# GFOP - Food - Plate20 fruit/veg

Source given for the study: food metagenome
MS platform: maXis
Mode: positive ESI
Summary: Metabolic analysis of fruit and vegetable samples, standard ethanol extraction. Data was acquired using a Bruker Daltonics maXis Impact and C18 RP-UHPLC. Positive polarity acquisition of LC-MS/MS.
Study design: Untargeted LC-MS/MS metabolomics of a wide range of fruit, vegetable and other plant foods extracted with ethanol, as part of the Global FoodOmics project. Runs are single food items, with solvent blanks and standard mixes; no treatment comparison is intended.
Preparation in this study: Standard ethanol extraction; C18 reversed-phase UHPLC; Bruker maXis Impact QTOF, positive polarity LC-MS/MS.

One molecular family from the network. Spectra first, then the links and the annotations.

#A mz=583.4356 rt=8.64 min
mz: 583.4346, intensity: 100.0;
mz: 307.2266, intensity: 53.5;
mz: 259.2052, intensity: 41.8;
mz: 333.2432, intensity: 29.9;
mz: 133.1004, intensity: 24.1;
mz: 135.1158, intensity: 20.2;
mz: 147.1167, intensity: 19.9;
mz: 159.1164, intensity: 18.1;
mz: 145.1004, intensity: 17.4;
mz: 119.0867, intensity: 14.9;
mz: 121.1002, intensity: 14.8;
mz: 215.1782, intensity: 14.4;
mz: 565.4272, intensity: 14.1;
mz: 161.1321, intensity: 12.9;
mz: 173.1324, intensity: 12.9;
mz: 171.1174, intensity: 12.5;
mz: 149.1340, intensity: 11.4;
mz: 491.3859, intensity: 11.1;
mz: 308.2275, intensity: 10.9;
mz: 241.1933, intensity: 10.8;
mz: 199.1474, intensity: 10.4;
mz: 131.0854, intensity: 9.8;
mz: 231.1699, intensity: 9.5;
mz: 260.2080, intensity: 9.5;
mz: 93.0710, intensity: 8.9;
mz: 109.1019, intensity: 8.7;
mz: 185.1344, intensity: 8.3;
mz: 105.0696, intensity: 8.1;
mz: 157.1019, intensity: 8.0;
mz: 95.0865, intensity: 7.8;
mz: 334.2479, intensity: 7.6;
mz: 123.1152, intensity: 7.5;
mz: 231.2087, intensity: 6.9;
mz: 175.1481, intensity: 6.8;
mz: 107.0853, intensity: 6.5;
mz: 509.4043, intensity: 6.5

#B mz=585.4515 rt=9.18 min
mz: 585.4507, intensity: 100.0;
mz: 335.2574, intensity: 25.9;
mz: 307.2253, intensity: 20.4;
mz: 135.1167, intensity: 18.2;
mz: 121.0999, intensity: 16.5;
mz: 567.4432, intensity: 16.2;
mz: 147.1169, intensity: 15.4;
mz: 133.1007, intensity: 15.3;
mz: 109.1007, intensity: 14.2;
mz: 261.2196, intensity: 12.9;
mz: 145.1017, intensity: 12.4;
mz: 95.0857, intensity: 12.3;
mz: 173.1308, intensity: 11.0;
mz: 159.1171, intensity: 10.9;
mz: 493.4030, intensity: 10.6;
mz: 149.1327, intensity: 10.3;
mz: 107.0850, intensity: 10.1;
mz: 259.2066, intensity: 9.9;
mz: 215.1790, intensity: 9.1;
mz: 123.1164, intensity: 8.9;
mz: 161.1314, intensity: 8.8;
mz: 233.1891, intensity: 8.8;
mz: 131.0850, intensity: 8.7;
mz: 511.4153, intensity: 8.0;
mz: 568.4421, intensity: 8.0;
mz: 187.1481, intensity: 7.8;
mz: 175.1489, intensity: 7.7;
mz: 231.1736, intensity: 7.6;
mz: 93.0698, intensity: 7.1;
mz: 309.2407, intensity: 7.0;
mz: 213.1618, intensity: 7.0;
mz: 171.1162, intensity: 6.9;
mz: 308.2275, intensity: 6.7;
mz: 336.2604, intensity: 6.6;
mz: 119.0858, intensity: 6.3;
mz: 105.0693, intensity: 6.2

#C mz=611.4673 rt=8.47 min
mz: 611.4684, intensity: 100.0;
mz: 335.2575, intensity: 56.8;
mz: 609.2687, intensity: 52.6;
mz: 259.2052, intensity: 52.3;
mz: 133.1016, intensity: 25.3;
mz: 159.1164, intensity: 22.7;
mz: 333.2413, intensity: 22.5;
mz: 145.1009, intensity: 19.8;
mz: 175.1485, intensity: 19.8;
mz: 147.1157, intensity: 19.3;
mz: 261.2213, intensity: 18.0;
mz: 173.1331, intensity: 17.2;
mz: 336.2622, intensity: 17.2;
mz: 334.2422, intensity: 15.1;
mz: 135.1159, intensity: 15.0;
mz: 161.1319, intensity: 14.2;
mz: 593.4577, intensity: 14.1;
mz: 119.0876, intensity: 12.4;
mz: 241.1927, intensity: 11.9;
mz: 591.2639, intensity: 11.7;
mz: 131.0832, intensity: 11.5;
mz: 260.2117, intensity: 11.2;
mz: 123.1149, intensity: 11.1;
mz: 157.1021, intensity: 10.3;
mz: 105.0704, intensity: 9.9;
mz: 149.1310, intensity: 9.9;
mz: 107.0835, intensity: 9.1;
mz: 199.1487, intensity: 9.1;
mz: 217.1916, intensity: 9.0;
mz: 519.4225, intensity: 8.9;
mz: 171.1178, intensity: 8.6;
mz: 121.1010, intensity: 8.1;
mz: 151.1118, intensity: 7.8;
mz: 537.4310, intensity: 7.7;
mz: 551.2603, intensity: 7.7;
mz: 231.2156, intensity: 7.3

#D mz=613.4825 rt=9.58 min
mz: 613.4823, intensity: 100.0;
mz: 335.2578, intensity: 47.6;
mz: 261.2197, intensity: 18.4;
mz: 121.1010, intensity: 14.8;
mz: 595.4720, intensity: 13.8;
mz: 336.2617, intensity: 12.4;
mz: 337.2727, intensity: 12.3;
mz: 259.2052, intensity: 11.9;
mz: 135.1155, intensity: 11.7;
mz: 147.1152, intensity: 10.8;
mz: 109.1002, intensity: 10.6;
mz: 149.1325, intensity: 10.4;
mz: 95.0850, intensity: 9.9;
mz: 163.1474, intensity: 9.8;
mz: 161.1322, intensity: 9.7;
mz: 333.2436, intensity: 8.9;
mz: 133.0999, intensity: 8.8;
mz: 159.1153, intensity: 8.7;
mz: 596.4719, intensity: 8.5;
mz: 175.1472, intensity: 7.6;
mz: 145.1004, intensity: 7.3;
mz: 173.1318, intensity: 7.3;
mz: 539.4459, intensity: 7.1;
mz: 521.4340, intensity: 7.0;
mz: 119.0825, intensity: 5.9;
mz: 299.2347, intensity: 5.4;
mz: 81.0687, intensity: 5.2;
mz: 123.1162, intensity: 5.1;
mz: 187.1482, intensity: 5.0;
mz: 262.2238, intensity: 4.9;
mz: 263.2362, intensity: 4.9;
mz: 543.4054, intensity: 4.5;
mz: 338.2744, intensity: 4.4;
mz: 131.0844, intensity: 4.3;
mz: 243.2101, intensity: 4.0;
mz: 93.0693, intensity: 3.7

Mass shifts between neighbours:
D vs B: delta m/z 28.0310, +C2H4
B vs A: delta m/z 2.0159, +H2
C vs B: delta m/z 26.0159, +C2H2

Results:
D: Ion C39H65O5+, likely [M+H]+ of C39H64O5; structure open.
B: The ion is C37H61O5+.
A: Main product ions: 333.2432 C21H33O3+, 307.2266 C19H31O3+, 259.2052 C18H27O+, 133.1004 C10H13+. Precursor ion composition C37H59O5+; no structure assigned.
C: The ion is C39H63O5+.
